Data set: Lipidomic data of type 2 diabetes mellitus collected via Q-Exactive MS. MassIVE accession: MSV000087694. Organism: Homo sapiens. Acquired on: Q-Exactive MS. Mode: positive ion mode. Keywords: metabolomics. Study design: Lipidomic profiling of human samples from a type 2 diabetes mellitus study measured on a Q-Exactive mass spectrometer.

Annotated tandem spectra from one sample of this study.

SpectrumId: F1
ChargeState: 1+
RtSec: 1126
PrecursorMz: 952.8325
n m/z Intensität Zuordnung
1 81.070 100 C6H9+
2 95.086 91 C7H11+
3 67.055 79 C5H7+
4 653.550 69 C41H74NaO4+
5 603.535 57
6 91.055 51 C7H7+
7 93.070 49 C7H9+
8 109.101 47 C8H13+
9 69.071 46 C5H9+
10 83.086 43 C6H11+
11 79.055 42 C6H7+
12 121.101 39 C9H13+
13 651.534 37 C41H72NaO4+
14 105.070 35 C8H9+
15 71.086 31 C5H11+
16 935.805 31 C59H108NaO6+ (NH3 lost)
17 107.086 31 C8H11+
18 119.086 29 C9H11+
19 131.086 29 C10H11+
20 679.566 28 C43H76NaO4+
21 577.519 25
22 97.102 23 C7H13+
23 952.834 23 C59H111NNaO6+ (precursor)
24 117.070 22 C9H9+
25 605.549 22 C37H74NaO4+
26 133.101 22 C10H13+
27 655.565 21 C41H76NaO4+
28 135.117 21 C10H15+
29 123.117 20 C9H15+
30 85.102 18 C6H13+
31 315.268 18 C20H36NaO+
32 145.101 17 C11H13+
33 203.179 13 C15H23+
34 159.117 13 C12H15+
35 147.117 11 C11H15+
36 631.567 11
Call: Composition C59H111NNaO6+; not identified further. Another ion of the same compound would help confirm this.

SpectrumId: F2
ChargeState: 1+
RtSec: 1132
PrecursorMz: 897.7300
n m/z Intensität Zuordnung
1 897.729 100 C55H102KO6+ (precursor)
2 81.070 11 C6H9+
3 67.055 9 C5H7+
4 599.504 9 C39H67O4+
5 95.086 8 C7H11+
6 92.020 6
7 93.070 4 C7H9+
8 83.086 4 C6H11+
9 69.071 4 C5H9+
10 79.055 3 C6H7+
11 600.511 2
12 880.781 2
13 601.518 2
14 97.101 2 C7H13+
15 107.086 2 C8H11+
16 109.102 2 C8H13+
17 121.101 1 C9H13+
18 71.086 1 C5H11+
19 123.118 1 C9H15+
20 264.269 1
21 512.604 1
22 596.899 1
23 569.609 1
24 116.968 1
25 119.085 1 C9H11+
26 373.232 1
27 304.700 1
28 464.199 1
29 556.658 1
30 277.910 1
31 219.889 1
32 271.730 1
33 380.186 1
34 79.955 1
Call: Best ion formula, uncertain: C55H102KO6+.

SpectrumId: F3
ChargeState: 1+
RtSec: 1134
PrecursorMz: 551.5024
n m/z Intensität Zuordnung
1 551.503 100 C35H67O4+ (precursor)
2 71.086 34 C5H11+
3 57.071 34 C4H9+
4 95.086 29 C7H11+
5 85.102 25 C6H13+
6 81.070 21 C6H9+
7 83.086 14 C6H11+
8 109.101 14 C8H13+
9 67.055 12 C5H7+
10 69.071 10 C5H9+
11 239.237 7
12 97.102 7 C7H13+
13 123.117 5 C9H15+
14 92.021 3
15 55.055 3 C4H7+
Call: Composition C35H67O4+; not identified further.

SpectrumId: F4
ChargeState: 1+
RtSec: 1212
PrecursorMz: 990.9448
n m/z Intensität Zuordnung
1 95.086 100 C7H11+
2 691.658 97
3 717.675 91
4 81.071 84 C6H9+
5 71.086 73 C5H11+
6 97.102 67 C7H13+
7 83.086 61 C6H11+
8 109.101 56 C8H13+
9 745.702 49
10 731.689 48
11 85.102 45 C6H13+
12 577.520 42 C37H69O4+
13 719.692 39 C47H91O4+
14 69.071 39 C5H9+
15 123.117 31 C9H15+
16 703.658 28
17 705.679 26 C46H89O4+
18 591.536 25 C38H71O4+
19 563.505 24 C36H67O4+
20 523.472 24
21 121.101 22 C9H13+
22 718.673 20 C46H88NO4+
23 689.643 19
24 605.547 16
25 111.117 15 C8H15+
26 135.117 15 C10H15+
27 495.439 14
28 692.661 14
29 551.505 8 C35H67O4+
30 79.055 8 C6H7+
31 137.132 8 C10H17+
32 746.715 6
33 732.689 6 C47H90NO4+
34 99.117 6 C7H15+
35 100.112 6
36 265.252 6
Call: Composition C63H124NO6+; not identified further.

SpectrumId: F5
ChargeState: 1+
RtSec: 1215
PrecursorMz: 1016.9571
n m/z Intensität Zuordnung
1 745.705 100
2 95.086 74 C7H11+
3 81.070 61 C6H9+
4 717.674 59
5 83.086 53 C6H11+
6 743.693 45 C49H91O4+
7 109.102 45 C8H13+
8 71.086 41 C5H11+
9 97.102 41 C7H13+
10 121.101 33 C9H13+
11 549.487 30
12 521.455 25
13 1016.949 24
14 771.717 23
15 85.102 23 C6H13+
16 135.117 23 C10H15+
17 603.530 20
18 93.070 20 C7H9+
19 92.025 19
20 79.055 17 C6H7+
21 92.018 15
22 718.673 10 C46H88NO4+
23 757.705 10
24 731.688 10
25 107.086 10 C8H11+
26 123.117 9 C9H15+
27 773.732 8
28 111.081 8 C7H11O+
29 111.118 8 C8H15+
30 746.708 8
31 195.036 7
32 575.505 7 C37H67O4+
33 605.552 7 C39H73O4+
34 715.658 7
35 137.133 6 C10H17+
36 237.220 6
Call: Lipid: TG 62:2 (C65H122O6, [M+NH4]+).
